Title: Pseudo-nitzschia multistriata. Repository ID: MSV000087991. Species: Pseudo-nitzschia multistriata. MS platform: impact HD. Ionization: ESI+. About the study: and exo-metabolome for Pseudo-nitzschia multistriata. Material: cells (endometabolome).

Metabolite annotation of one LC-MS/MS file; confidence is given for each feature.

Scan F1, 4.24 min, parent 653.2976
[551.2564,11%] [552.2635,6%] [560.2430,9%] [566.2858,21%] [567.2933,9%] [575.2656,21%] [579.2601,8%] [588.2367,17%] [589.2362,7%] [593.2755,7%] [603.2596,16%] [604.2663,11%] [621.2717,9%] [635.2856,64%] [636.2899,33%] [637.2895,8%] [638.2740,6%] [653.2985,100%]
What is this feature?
Ion C37H41N4O7+, likely [M+H]+ of C37H40N4O7; structure open. Likely class: Tetrapyrroles and derivatives.
Fragment ions: 653.2985: C37H41N4O7+ precursor; 635.2856: C37H39N4O6+; 621.2717: C36H37N4O6+; 604.2663: C36H36N4O5+•; 603.2596: C36H35N4O5+; 593.2755: C35H37N4O5+; 579.2601: C34H35N4O5+; 575.2656: C35H35N4O4+; 560.2430: C36H34NO5+

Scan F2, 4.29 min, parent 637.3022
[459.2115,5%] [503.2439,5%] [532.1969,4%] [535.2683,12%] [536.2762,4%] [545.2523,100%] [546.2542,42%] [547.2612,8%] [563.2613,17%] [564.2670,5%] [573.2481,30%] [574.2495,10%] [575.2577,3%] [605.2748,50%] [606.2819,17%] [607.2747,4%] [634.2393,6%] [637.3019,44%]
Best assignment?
Ion C37H41N4O6+, likely [M+H]+ of C37H40N4O6; structure open.
Fragment ions: 637.3019: C37H41N4O6+ precursor; 606.2819: C36H38N4O5+•; 605.2748: C36H37N4O5+; 573.2481: C35H33N4O4+; 545.2523: C31H35N3O6+•; 535.2683: C30H37N3O6+•
Possible structures for C37H40N4O6 [M+H]+ (probability): 33% C=Cc1c(C)c2cc3[nH]c(cc4nc(c(CC(=O)OC)c5nc(cc1[nH]2)C(C)=C5C(=O)OC)C(CCC(=O)OC)C4C)c(C)c3C=C; 3% C=Cc1cc2cc3[nH]c(cc4nc(cc5nc(cc1[nH]2)C(C)=C5CCC(=O)OC)C(CCC(=O)OC)=C4C)c(C)c3CCC(=O)OC; 64% other

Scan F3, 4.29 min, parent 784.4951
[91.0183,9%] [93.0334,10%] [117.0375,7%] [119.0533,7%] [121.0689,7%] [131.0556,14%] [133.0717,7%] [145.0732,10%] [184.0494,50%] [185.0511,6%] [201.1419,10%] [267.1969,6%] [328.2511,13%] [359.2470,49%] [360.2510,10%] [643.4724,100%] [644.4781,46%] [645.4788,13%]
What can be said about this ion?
Level 3: PE 40:10 | C45H70NO8P | [M+H]+.
Fragment ions: 643.4724: C43H63O4+; 93.0334: C6H5O+

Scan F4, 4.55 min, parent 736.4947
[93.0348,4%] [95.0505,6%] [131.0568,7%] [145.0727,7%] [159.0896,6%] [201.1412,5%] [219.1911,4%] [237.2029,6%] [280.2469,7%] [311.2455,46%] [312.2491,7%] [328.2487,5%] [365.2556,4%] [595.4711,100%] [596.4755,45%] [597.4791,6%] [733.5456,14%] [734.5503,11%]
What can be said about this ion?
Lipid: PE 36:6 (C41H70NO8P, [M+H]+). Only the total of carbons and double bonds is known.
Fragment ions: 595.4711: C39H63O4+; 328.2487: C18H34NO4+
